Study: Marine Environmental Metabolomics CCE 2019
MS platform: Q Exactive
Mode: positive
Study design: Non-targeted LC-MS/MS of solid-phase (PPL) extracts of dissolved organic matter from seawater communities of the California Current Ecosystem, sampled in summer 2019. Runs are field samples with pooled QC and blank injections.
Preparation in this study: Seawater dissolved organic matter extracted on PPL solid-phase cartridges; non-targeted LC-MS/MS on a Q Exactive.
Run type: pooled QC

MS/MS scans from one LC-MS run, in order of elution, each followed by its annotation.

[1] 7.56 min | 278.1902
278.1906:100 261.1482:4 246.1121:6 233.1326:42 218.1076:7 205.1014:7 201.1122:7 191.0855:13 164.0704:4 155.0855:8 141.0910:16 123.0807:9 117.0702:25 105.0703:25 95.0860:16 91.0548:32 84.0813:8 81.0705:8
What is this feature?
Ion formula C20H24N+; adduct and structure open. Class: Dibenzocycloheptenes. (p = 1.00).
Peak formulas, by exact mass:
  278.1906 C20H24N+ precursor
  233.1326 C18H17+
  205.1014 C16H13+
  191.0855 C15H11+
  155.0855 C12H11+
  117.0702 C9H9+
  105.0703 C8H9+
  95.0860 C7H11+
  91.0548 C7H7+
  84.0813 C5H10N+
  81.0705 C6H9+

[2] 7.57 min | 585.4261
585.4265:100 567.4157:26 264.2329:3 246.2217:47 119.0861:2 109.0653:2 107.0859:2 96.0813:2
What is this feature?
Ion formula C35H57N2O5+; adduct and structure open. (p = 0.99).
Peak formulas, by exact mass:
  585.4265 C35H57N2O5+ precursor
  567.4157 C35H55N2O4+
  264.2329 C17H30NO+
  246.2217 C17H28N+
  119.0861 C9H11+
  109.0653 C7H9O+
  107.0859 C8H11+
  96.0813 C6H10N+

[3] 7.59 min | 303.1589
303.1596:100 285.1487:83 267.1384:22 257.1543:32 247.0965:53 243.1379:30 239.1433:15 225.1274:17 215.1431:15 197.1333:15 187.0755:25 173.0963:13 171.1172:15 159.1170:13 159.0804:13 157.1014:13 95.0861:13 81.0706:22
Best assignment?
Ion formula C18H23O4+; adduct and structure open. (p = 1.00).
Peak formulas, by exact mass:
  303.1596 C18H23O4+ precursor
  285.1487 C18H21O3+
  267.1384 C18H19O2+
  257.1543 C17H21O2+
  247.0965 C14H15O4+
  243.1379 C16H19O2+
  239.1433 C17H19O+
  225.1274 C16H17O+
  215.1431 C15H19O+
  197.1333 C15H17+
  187.0755 C12H11O2+
  173.0963 C12H13O+
  171.1172 C13H15+
  159.1170 C12H15+
  159.0804 C11H11O+
  157.1014 C12H13+
  95.0861 C7H11+
  81.0706 C6H9+

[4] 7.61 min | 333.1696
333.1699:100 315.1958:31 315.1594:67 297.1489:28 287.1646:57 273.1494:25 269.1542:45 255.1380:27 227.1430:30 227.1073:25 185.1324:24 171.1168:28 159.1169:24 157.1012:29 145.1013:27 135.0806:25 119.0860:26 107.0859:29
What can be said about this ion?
Ion formula C19H25O5+; adduct and structure open. (p = 1.00).
Peak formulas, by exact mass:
  333.1699 C19H25O5+ precursor
  315.1594 C19H23O4+
  297.1489 C19H21O3+
  287.1646 C18H23O3+
  273.1494 C17H21O3+
  269.1542 C18H21O2+
  255.1380 C17H19O2+
  227.1430 C16H19O+
  227.1073 C15H15O2+
  185.1324 C14H17+
  171.1168 C13H15+
  159.1169 C12H15+
  157.1012 C12H13+
  135.0806 C9H11O+
  119.0860 C9H11+
  107.0859 C8H11+

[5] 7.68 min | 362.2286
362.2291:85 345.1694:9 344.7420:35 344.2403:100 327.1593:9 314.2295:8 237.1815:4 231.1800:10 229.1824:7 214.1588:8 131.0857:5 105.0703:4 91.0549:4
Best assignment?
Unknown.

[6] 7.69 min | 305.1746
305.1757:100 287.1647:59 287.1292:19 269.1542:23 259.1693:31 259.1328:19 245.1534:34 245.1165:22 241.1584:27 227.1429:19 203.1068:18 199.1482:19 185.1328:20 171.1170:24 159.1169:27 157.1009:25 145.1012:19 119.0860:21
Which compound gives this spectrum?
Ion formula C18H25O4+; adduct and structure open. (p = 1.00).
Peak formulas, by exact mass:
  305.1757 C18H25O4+ precursor
  287.1647 C18H23O3+
  269.1542 C18H21O2+
  259.1693 C17H23O2+
  259.1328 C16H19O3+
  245.1534 C16H21O2+
  227.1429 C16H19O+
  203.1068 C13H15O2+
  199.1482 C15H19+
  185.1328 C14H17+
  171.1170 C13H15+
  159.1169 C12H15+
  157.1009 C12H13+
  119.0860 C9H11+

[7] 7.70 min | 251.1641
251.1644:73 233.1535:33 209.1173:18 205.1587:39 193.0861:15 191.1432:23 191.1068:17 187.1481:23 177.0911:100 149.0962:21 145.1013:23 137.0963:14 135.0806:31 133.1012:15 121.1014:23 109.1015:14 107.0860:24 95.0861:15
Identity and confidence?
Ion formula C15H23O3+; adduct and structure open. (p = 1.00).
Peak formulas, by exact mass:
  251.1644 C15H23O3+ precursor
  233.1535 C15H21O2+
  209.1173 C12H17O3+
  205.1587 C14H21O+
  193.0861 C11H13O3+
  191.1432 C13H19O+
  191.1068 C12H15O2+
  187.1481 C14H19+
  177.0911 C11H13O2+
  149.0962 C10H13O+
  137.0963 C9H13O+
  135.0806 C9H11O+
  121.1014 C9H13+
  109.1015 C8H13+
  107.0860 C8H11+
  95.0861 C7H11+

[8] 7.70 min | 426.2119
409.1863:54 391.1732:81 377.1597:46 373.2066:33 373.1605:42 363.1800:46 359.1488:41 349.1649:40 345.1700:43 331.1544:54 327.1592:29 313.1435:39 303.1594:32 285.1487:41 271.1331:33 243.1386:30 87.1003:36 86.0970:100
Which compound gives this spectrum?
Ion formula C21H32NO8+; adduct and structure open. (p = 0.99).
Peak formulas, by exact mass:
  409.1863 C21H29O8+
  377.1597 C20H25O7+
  359.1488 C20H23O6+
  349.1649 C19H25O6+
  345.1700 C20H25O5+
  331.1544 C19H23O5+
  327.1592 C20H23O4+
  313.1435 C19H21O4+
  303.1594 C18H23O4+
  285.1487 C18H21O3+
  243.1386 C16H19O2+
